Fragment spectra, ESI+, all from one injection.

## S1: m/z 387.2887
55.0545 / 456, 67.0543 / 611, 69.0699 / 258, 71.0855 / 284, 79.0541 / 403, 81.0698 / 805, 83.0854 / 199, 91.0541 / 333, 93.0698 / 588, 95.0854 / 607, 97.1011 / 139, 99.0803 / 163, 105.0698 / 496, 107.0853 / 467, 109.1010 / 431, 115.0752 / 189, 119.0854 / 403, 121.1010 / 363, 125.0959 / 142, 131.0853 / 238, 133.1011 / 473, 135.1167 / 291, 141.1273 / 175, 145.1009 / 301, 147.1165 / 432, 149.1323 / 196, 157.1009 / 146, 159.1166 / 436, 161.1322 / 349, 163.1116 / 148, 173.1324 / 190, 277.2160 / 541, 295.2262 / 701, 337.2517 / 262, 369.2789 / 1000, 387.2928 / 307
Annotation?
Composition C25H39O3+; not identified further. Retention 2.8 min.
Peak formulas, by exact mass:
- 55.0545 C4H7+
- 67.0543 C5H7+
- 69.0699 C5H9+
- 71.0855 C5H11+
- 79.0541 C6H7+
- 81.0698 C6H9+
- 83.0854 C6H11+
- 91.0541 C7H7+
- 93.0698 C7H9+
- 95.0854 C7H11+
- 97.1011 C7H13+
- 99.0803 C6H11O+
- 105.0698 C8H9+
- 107.0853 C8H11+
- 109.1010 C8H13+
- 115.0752 C6H11O2+
- 119.0854 C9H11+
- 121.1010 C9H13+
- 125.0959 C8H13O+
- 131.0853 C10H11+
- 133.1011 C10H13+
- 135.1167 C10H15+
- 141.1273 C9H17O+
- 145.1009 C11H13+
- 147.1165 C11H15+
- 149.1323 C11H17+
- 157.1009 C12H13+
- 159.1166 C12H15+
- 161.1322 C12H17+
- 163.1116 C11H15O+
- 173.1324 C13H17+
- 277.2160 C18H29O2+ loss of C7H10O
- 295.2262 C18H31O3+ loss of C7H8
- 337.2517 C24H33O+ loss of CH6O2
- 369.2789 C25H37O2+ loss of H2O
- 387.2928 C25H39O3+ precursor

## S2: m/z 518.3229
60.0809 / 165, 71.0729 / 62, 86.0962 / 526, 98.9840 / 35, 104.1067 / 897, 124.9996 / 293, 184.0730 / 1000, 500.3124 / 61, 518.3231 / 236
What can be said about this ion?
Lipid: LPC 18:3 (C26H48NO7P, [M+H]+). Retention 2.8 min.
Peak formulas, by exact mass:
- 60.0809 C3H10N+
- 86.0962 C5H12N+
- 104.1067 C5H14NO+
- 124.9996 C2H6O4P+
- 184.0730 C5H15NO4P+
- 500.3124 C26H47NO6P+ loss of H2O
- 518.3231 C26H49NO7P+ precursor

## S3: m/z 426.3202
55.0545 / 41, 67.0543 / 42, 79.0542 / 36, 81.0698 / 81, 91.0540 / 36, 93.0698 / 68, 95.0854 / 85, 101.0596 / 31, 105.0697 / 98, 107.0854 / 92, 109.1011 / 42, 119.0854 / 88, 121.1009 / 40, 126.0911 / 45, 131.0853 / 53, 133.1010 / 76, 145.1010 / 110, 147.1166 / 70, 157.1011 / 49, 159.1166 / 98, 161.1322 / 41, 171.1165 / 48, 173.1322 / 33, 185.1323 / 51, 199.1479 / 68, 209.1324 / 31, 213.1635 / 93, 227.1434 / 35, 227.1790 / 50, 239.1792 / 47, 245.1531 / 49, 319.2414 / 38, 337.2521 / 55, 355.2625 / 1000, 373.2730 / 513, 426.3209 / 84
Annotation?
Neutral formula C24H40O5 ([M+NH4]+); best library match cholic acid, SMILES CC(CCC(=O)O)C1CCC2C3C(O)CC4CC(O)CCC4(C)C3CC(O)C12C. Compound class: Lipids and lipid-like molecules / Steroids and steroid derivatives. Retention 2.7 min.
Peak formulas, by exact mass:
- 55.0545 C4H7+
- 67.0543 C5H7+
- 79.0542 C6H7+
- 81.0698 C6H9+
- 91.0540 C7H7+
- 93.0698 C7H9+
- 95.0854 C7H11+
- 101.0596 C5H9O2+ (piece *C(C)CCC(=O)O)
- 105.0697 C8H9+
- 107.0854 C8H11+
- 109.1011 C8H13+
- 119.0854 C9H11+
- 121.1009 C9H13+
- 131.0853 C10H11+
- 133.1010 C10H13+
- 145.1010 C11H13+
- 147.1166 C11H15+
- 157.1011 C12H13+
- 159.1166 C12H15+
- 161.1322 C12H17+
- 171.1165 C13H15+
- 173.1322 C13H17+
- 185.1323 C14H17+
- 199.1479 C15H19+
- 209.1324 C16H17+
- 213.1635 C16H21+
- 227.1434 C16H19O+ loss of C8H25NO4
- 227.1790 C17H23+ loss of C7H21NO5
- 337.2521 C24H33O+ loss of H11NO4
- 355.2625 C24H35O2+ loss of H9NO3
- 373.2730 C24H37O3+ loss of 2 H2O + NH3
- 426.3209 C24H44NO5+ precursor

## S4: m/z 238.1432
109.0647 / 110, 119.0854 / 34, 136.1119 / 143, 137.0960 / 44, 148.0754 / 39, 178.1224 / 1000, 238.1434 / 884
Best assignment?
Ion C13H20NO3+, likely [M+H]+ of C13H19NO3; structure open. Class: Azoles. Retention 2.7 min.
Peak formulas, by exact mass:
- 109.0647 C7H9O+ loss of C6H11NO2
- 136.1119 C9H14N+ loss of C4H6O3
- 137.0960 C9H13O+ loss of C4H7NO2
- 178.1224 C11H16NO+ loss of C2H4O2
- 238.1434 C13H20NO3+ precursor

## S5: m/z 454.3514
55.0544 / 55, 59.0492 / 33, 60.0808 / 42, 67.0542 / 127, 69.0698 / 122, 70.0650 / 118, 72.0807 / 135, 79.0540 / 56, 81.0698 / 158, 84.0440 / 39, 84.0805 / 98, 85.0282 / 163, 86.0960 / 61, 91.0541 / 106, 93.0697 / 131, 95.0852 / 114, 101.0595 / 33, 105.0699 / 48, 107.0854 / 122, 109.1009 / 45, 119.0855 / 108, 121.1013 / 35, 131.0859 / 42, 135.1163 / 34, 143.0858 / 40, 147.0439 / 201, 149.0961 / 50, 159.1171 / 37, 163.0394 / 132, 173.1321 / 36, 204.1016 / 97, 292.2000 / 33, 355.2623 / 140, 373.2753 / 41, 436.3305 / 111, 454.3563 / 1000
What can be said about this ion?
CAR 19:2;O, C26H47NO5, [M+H]+; acylcarnitine by its class-specific fragments. Retention 2.7 min.
Peak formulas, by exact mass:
- 55.0544 C4H7+
- 59.0492 C3H7O+
- 60.0808 C3H10N+
- 67.0542 C5H7+
- 69.0698 C5H9+
- 70.0650 C4H8N+
- 72.0807 C4H10N+
- 79.0540 C6H7+
- 81.0698 C6H9+
- 84.0440 C4H6NO+
- 84.0805 C5H10N+
- 85.0282 C4H5O2+
- 86.0960 C5H12N+
- 91.0541 C7H7+
- 93.0697 C7H9+
- 95.0852 C7H11+
- 101.0595 C5H9O2+
- 105.0699 C8H9+
- 107.0854 C8H11+
- 109.1009 C8H13+
- 119.0855 C9H11+
- 121.1013 C9H13+
- 131.0859 C10H11+
- 135.1163 C10H15+
- 143.0858 C11H11+
- 147.0439 C9H7O2+
- 149.0961 C10H13O+
- 159.1171 C12H15+
- 163.0394 C9H7O3+
- 173.1321 C13H17+
- 204.1016 C12H14NO2+
- 355.2623 C24H35O2+ loss of C2H13NO3
- 454.3563 C26H48NO5+ precursor

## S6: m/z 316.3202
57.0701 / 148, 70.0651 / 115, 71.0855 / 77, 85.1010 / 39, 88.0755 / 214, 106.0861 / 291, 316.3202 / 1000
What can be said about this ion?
Composition C19H42NO2+; not identified further. Retention 2.8 min.
Peak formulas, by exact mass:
- 57.0701 C4H9+
- 71.0855 C5H11+
- 85.1010 C6H13+
- 316.3202 C19H42NO2+ precursor

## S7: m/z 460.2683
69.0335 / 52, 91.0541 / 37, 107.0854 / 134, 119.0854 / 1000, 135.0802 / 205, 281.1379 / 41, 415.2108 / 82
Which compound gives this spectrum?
The ion is best explained as C26H38NO6+. Retention 2.8 min.
Peak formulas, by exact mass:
- 69.0335 C4H5O+
- 107.0854 C8H11+
- 119.0854 C9H11+
- 135.0802 C9H11O+
- 281.1379 C15H21O5+ loss of C11H17NO
- 415.2108 C24H31O6+ loss of C2H7N

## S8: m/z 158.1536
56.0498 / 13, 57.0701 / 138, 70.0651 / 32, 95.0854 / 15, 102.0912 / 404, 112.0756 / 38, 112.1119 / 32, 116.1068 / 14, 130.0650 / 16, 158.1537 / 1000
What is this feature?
Ion C9H20NO+, likely [M+H]+ of C9H19NO; structure open. Retention 2.7 min.
Peak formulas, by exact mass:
- 57.0701 C4H9+ loss of C5H11NO
- 70.0651 C4H8N+ loss of C5H12O
- 102.0912 C5H12NO+ loss of C4H8
- 112.1119 C7H14N+ loss of C2H6O
- 158.1537 C9H20NO+ precursor
Structure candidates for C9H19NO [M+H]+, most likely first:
- N,N-dibutylformamide, CCCCN(C=O)CCCC (0.12)
- N-(2-methylpropyl)pentanamide, CCCCC(=O)NCC(C)C (0.04)
- other (0.84)

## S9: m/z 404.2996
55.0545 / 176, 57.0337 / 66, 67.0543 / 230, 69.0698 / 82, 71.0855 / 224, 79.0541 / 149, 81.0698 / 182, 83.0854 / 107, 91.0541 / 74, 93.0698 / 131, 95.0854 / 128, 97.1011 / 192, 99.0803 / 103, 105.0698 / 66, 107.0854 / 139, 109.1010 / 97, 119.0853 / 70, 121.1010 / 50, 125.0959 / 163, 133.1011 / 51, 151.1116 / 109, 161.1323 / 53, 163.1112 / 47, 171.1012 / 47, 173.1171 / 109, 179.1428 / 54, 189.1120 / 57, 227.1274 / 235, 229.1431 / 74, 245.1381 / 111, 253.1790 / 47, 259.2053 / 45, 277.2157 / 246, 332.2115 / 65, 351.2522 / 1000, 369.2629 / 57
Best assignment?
Ion C21H42NO6+, likely [M+NH4]+ of C21H38O6; structure open. Retention 2.7 min.
Peak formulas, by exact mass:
- 55.0545 C4H7+
- 57.0337 C3H5O+
- 67.0543 C5H7+
- 69.0698 C5H9+
- 71.0855 C5H11+
- 79.0541 C6H7+
- 81.0698 C6H9+
- 83.0854 C6H11+
- 91.0541 C7H7+
- 93.0698 C7H9+
- 95.0854 C7H11+
- 97.1011 C7H13+
- 99.0803 C6H11O+
- 105.0698 C8H9+
- 107.0854 C8H11+
- 109.1010 C8H13+
- 119.0853 C9H11+
- 121.1010 C9H13+
- 125.0959 C8H13O+
- 133.1011 C10H13+
- 151.1116 C10H15O+
- 161.1323 C12H17+
- 163.1112 C11H15O+
- 171.1012 C9H15O3+
- 173.1171 C9H17O3+
- 179.1428 C12H19O+
- 189.1120 C9H17O4+
- 229.1431 C12H21O4+ loss of C9H21NO2
- 245.1381 C12H21O5+ loss of C9H21NO
- 259.2053 C18H27O+ loss of C3H15NO5
- 277.2157 C18H29O2+ loss of C3H13NO4
- 351.2522 C21H35O4+ loss of 2 H2O + NH3
- 369.2629 C21H37O5+ loss of H2O + NH3

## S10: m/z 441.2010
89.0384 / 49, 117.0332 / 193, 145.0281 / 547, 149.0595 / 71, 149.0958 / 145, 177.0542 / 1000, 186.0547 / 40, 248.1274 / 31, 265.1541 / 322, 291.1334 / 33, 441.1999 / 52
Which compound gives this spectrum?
Formula C24H28N2O6, ion [M+H]+. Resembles Diferuloyl putrescine (C(=Cc1ccc(O)c(OC)c1)C(=O)NCCCCNC(=O)C=Cc1ccc(O)c(OC)c1) but not peak for peak; possibly an isomer. Compound class: Benzenoids / Phenols. Retention 2.8 min.
Peak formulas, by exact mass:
- 117.0332 C8H5O+
- 145.0281 C9H5O2+
- 149.0595 C9H9O2+
- 177.0542 C10H9O3+
- 248.1274 C14H18NO3+ loss of C10H11NO3
- 265.1541 C14H21N2O3+ loss of C10H8O3
- 291.1334 C15H19N2O4+ loss of C9H10O2
- 441.1999 C24H29N2O6+ precursor

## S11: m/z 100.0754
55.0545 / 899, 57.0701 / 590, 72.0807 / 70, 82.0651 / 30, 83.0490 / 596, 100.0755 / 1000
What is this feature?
Composition C5H10NO+; not identified further. Retention 2.7 min.
Peak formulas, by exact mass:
- 55.0545 C4H7+ loss of CH3NO
- 57.0701 C4H9+ loss of HNCO
- 72.0807 C4H10N+ loss of CO
- 83.0490 C5H7O+ loss of NH3
- 100.0755 C5H10NO+ precursor

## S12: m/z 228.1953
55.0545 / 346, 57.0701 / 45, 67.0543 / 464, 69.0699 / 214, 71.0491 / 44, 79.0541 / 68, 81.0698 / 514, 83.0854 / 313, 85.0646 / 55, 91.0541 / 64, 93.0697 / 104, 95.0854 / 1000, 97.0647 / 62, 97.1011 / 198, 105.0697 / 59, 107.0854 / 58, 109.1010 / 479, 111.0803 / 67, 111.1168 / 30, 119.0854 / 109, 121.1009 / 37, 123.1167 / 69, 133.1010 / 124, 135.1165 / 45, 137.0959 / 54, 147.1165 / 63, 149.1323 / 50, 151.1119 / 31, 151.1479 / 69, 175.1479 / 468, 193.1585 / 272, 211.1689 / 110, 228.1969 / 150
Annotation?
Composition C13H26NO2+; not identified further. Class: Fatty Acyls. Retention 2.7 min.
Peak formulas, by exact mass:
- 55.0545 C4H7+ loss of C9H19NO2
- 57.0701 C4H9+ loss of C9H17NO2
- 67.0543 C5H7+ loss of C8H19NO2
- 69.0699 C5H9+ loss of C8H17NO2
- 71.0491 C4H7O+ loss of C9H19NO
- 79.0541 C6H7+ loss of C7H19NO2
- 81.0698 C6H9+ loss of C7H17NO2
- 83.0854 C6H11+ loss of C7H15NO2
- 85.0646 C5H9O+ loss of C8H17NO
- 91.0541 C7H7+ loss of C6H19NO2
- 93.0697 C7H9+ loss of C6H17NO2
- 95.0854 C7H11+ loss of C6H15NO2
- 97.0647 C6H9O+ loss of C7H17NO
- 97.1011 C7H13+ loss of C6H13NO2
- 105.0697 C8H9+ loss of C5H17NO2
- 107.0854 C8H11+ loss of C5H15NO2
- 109.1010 C8H13+ loss of C5H13NO2
- 111.0803 C7H11O+ loss of C6H15NO
- 119.0854 C9H11+ loss of C4H15NO2
- 123.1167 C9H15+ loss of C4H11NO2
- 133.1010 C10H13+ loss of C3H13NO2
- 135.1165 C10H15+ loss of C3H11NO2
- 147.1165 C11H15+ loss of C2H11NO2
- 149.1323 C11H17+ loss of C2H9NO2
- 151.1479 C11H19+ loss of C2H7NO2
- 175.1479 C13H19+ loss of 2 H2O + NH3
- 193.1585 C13H21O+ loss of H2O + NH3
- 211.1689 C13H23O2+ loss of NH3
- 228.1969 C13H26NO2+ precursor

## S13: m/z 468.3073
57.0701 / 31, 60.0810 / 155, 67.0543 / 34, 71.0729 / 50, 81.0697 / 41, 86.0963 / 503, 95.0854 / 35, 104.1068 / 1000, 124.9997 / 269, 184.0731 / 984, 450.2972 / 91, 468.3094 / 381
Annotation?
LPC 14:0, C22H46NO7P, [M+H]+; lysophosphatidylcholine by its class-specific fragments. Retention 2.8 min.
Peak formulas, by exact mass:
- 60.0810 C3H10N+
- 81.0697 C6H9+
- 86.0963 C5H12N+
- 104.1068 C5H14NO+
- 124.9997 C2H6O4P+
- 184.0731 C5H15NO4P+
- 450.2972 C22H45NO6P+ loss of H2O
- 468.3094 C22H47NO7P+ precursor

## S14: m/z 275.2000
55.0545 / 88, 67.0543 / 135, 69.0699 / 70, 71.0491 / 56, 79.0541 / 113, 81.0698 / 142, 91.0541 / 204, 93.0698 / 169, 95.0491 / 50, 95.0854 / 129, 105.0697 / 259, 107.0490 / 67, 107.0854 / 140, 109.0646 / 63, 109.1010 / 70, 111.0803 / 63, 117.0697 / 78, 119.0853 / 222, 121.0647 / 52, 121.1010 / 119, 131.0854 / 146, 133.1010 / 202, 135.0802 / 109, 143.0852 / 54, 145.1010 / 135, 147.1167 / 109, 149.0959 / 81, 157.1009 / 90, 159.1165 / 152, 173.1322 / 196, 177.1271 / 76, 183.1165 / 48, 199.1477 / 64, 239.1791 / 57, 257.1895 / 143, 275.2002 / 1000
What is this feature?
Composition C18H27O2+; not identified further. Class: Fatty Acyls. Retention 2.8 min.
Peak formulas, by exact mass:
- 55.0545 C4H7+
- 67.0543 C5H7+
- 69.0699 C5H9+
- 71.0491 C4H7O+
- 79.0541 C6H7+ loss of C12H20O2
- 81.0698 C6H9+ loss of C12H18O2
- 91.0541 C7H7+ loss of C11H20O2
- 93.0698 C7H9+ loss of C11H18O2
- 95.0491 C6H7O+ loss of C12H20O
- 95.0854 C7H11+ loss of C11H16O2
- 105.0697 C8H9+ loss of C10H18O2
- 107.0490 C7H7O+ loss of C11H20O
- 107.0854 C8H11+ loss of C10H16O2
- 109.0646 C7H9O+ loss of C11H18O
- 109.1010 C8H13+ loss of C10H14O2
- 111.0803 C7H11O+ loss of C11H16O
- 117.0697 C9H9+ loss of C9H18O2
- 119.0853 C9H11+ loss of C9H16O2
- 121.0647 C8H9O+ loss of C10H18O
- 121.1010 C9H13+ loss of C9H14O2
- 131.0854 C10H11+ loss of C8H16O2
- 133.1010 C10H13+ loss of C8H14O2
- 135.0802 C9H11O+ loss of C9H16O
- 143.0852 C11H11+ loss of C7H16O2
- 145.1010 C11H13+ loss of C7H14O2
- 147.1167 C11H15+ loss of C7H12O2
- 149.0959 C10H13O+ loss of C8H14O
- 157.1009 C12H13+ loss of C6H14O2
- 159.1165 C12H15+ loss of C6H12O2
- 173.1322 C13H17+ loss of C5H10O2
- 177.1271 C12H17O+ loss of C6H10O
- 199.1477 C15H19+ loss of C3H8O2
- 239.1791 C18H23+ loss of 2 H2O
- 257.1895 C18H25O+ loss of H2O
- 275.2002 C18H27O2+ precursor

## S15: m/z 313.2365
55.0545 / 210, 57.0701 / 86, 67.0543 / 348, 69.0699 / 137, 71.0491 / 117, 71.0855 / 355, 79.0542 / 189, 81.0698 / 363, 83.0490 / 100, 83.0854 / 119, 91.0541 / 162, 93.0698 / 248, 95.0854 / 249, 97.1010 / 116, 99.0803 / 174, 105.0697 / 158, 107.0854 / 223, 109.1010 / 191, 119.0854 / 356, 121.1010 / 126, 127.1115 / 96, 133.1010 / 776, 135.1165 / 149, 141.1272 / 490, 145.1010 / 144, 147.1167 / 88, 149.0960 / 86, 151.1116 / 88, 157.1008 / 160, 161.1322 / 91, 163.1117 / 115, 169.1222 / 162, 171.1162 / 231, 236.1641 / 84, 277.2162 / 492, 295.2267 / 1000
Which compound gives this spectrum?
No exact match. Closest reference: FA 18:3;O ([M+H]+ 295.2268), shifted by +18.0106 (+H2O). (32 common, 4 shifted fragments) Ion formula C18H33O4+. The formula is firmer than the structure. Retention 2.7 min.
Peak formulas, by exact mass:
- 55.0545 C4H7+
- 57.0701 C4H9+
- 67.0543 C5H7+
- 69.0699 C5H9+
- 71.0491 C4H7O+
- 71.0855 C5H11+
- 79.0542 C6H7+
- 81.0698 C6H9+
- 83.0490 C5H7O+
- 83.0854 C6H11+
- 91.0541 C7H7+
- 93.0698 C7H9+
- 95.0854 C7H11+
- 97.1010 C7H13+
- 99.0803 C6H11O+
- 105.0697 C8H9+
- 107.0854 C8H11+
- 109.1010 C8H13+
- 119.0854 C9H11+ loss of C9H22O4
- 121.1010 C9H13+ loss of C9H20O4
- 127.1115 C8H15O+ loss of C10H18O3
- 133.1010 C10H13+ loss of C8H20O4
- 135.1165 C10H15+ loss of C8H18O4
- 141.1272 C9H17O+ loss of C9H16O3
- 145.1010 C11H13+ loss of C7H20O4
- 147.1167 C11H15+ loss of C7H18O4
- 149.0960 C10H13O+ loss of C8H20O3
- 151.1116 C10H15O+ loss of C8H18O3
- 161.1322 C12H17+ loss of C6H16O4
- 163.1117 C11H15O+ loss of C7H18O3
- 169.1222 C10H17O2+ loss of C8H16O2
- 171.1162 C13H15+ loss of C5H18O4
- 277.2162 C18H29O2+ loss of 2 H2O
- 295.2267 C18H31O3+ loss of H2O

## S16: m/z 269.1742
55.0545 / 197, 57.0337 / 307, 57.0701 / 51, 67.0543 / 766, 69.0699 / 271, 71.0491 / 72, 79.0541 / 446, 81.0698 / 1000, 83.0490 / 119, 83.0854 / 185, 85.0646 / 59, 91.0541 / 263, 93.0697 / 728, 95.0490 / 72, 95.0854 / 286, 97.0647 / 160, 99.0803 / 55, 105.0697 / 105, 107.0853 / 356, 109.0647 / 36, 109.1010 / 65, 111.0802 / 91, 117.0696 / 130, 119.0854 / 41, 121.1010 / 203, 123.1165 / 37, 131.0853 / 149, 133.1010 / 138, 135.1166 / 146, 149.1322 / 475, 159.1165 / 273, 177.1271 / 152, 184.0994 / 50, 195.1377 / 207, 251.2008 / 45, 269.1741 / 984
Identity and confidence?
Composition C15H25O4+; not identified further. Retention 2.7 min.
Peak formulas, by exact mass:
- 55.0545 C4H7+
- 57.0337 C3H5O+
- 57.0701 C4H9+
- 67.0543 C5H7+
- 69.0699 C5H9+
- 71.0491 C4H7O+ loss of C11H18O3
- 79.0541 C6H7+ loss of C9H18O4
- 81.0698 C6H9+ loss of C9H16O4
- 83.0490 C5H7O+ loss of C10H18O3
- 83.0854 C6H11+ loss of C9H14O4
- 85.0646 C5H9O+ loss of C10H16O3
- 91.0541 C7H7+ loss of C8H18O4
- 93.0697 C7H9+ loss of C8H16O4
- 95.0490 C6H7O+ loss of C9H18O3
- 95.0854 C7H11+ loss of C8H14O4
- 97.0647 C6H9O+ loss of C9H16O3
- 99.0803 C6H11O+ loss of C9H14O3
- 105.0697 C8H9+ loss of C7H16O4
- 107.0853 C8H11+ loss of C7H14O4
- 109.1010 C8H13+ loss of C7H12O4
- 111.0802 C7H11O+ loss of C8H14O3
- 117.0696 C9H9+ loss of C6H16O4
- 119.0854 C9H11+ loss of C6H14O4
- 121.1010 C9H13+ loss of C6H12O4
- 131.0853 C10H11+ loss of C5H14O4
- 133.1010 C10H13+ loss of C5H12O4
- 135.1166 C10H15+ loss of C5H10O4
- 149.1322 C11H17+ loss of C4H8O4
- 159.1165 C12H15+ loss of C3H10O4
- 177.1271 C12H17O+ loss of C3H8O3
- 195.1377 C12H19O2+ loss of C3H6O2
- 269.1741 C15H25O4+ precursor

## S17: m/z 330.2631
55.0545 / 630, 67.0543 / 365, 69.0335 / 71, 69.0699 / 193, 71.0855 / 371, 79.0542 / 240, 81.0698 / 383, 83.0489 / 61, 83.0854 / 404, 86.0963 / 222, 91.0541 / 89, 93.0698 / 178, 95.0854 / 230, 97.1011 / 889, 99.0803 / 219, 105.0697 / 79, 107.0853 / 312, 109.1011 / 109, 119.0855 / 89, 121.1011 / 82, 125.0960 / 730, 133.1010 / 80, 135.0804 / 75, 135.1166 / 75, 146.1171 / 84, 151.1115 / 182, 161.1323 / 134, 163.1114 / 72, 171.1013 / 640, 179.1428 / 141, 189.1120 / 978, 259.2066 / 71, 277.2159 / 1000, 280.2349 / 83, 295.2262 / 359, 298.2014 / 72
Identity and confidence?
Composition C18H36NO4+; not identified further. Class: Fatty Acyls. Retention 2.8 min.
Peak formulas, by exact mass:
- 55.0545 C4H7+
- 67.0543 C5H7+
- 69.0335 C4H5O+
- 69.0699 C5H9+
- 71.0855 C5H11+
- 79.0542 C6H7+
- 81.0698 C6H9+
- 83.0489 C5H7O+
- 83.0854 C6H11+
- 91.0541 C7H7+
- 93.0698 C7H9+
- 95.0854 C7H11+
- 97.1011 C7H13+
- 99.0803 C6H11O+
- 105.0697 C8H9+
- 107.0853 C8H11+
- 109.1011 C8H13+
- 119.0855 C9H11+
- 121.1011 C9H13+
- 125.0960 C8H13O+
- 133.1010 C10H13+ loss of C8H23NO4
- 135.0804 C9H11O+ loss of C9H25NO3
- 135.1166 C10H15+ loss of C8H21NO4
- 151.1115 C10H15O+ loss of C8H21NO3
- 161.1323 C12H17+ loss of C6H19NO4
- 163.1114 C11H15O+ loss of C7H21NO3
- 171.1013 C9H15O3+ loss of C9H21NO
- 179.1428 C12H19O+ loss of C6H17NO3
- 189.1120 C9H17O4+ loss of C9H19N
- 277.2159 C18H29O2+ loss of 2 H2O + NH3
- 295.2262 C18H31O3+ loss of H2O + NH3

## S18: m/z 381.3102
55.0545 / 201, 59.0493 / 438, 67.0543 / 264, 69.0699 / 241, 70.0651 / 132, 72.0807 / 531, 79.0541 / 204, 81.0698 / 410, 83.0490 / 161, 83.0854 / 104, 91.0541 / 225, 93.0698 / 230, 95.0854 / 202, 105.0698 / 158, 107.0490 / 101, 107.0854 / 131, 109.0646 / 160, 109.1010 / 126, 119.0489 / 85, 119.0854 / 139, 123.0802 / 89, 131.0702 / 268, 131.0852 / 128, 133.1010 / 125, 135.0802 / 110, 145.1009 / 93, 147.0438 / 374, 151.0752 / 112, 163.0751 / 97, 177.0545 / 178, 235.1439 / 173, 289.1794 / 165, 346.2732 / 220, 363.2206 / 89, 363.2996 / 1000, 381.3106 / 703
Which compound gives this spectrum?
Ion formula probably C22H41N2O3+. Retention 2.7 min.
Peak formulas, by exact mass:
- 55.0545 C4H7+
- 59.0493 C3H7O+
- 67.0543 C5H7+
- 69.0699 C5H9+
- 70.0651 C4H8N+
- 72.0807 C4H10N+
- 79.0541 C6H7+
- 81.0698 C6H9+
- 83.0490 C5H7O+
- 83.0854 C6H11+
- 91.0541 C7H7+
- 93.0698 C7H9+
- 95.0854 C7H11+
- 105.0698 C8H9+
- 107.0490 C7H7O+
- 107.0854 C8H11+
- 109.0646 C7H9O+
- 109.1010 C8H13+
- 119.0489 C8H7O+
- 119.0854 C9H11+
- 123.0802 C8H11O+
- 131.0702 C6H11O3+
- 131.0852 C10H11+
- 133.1010 C10H13+
- 135.0802 C9H11O+
- 145.1009 C11H13+
- 147.0438 C9H7O2+
- 151.0752 C9H11O2+
- 163.0751 C10H11O2+
- 177.0545 C10H9O3+
- 346.2732 C22H36NO2+ loss of H2O + NH3
- 363.2996 C22H39N2O2+ loss of H2O
- 381.3106 C22H41N2O3+ precursor

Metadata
Sample origin: Mus musculus
MS platform: Q Exactive
Method: C8 reverse phase, positive ESI, Q Exactive Plus, ddMS2
Material: stomach tissue
Dataset: Mice GIMap Stomach Positive
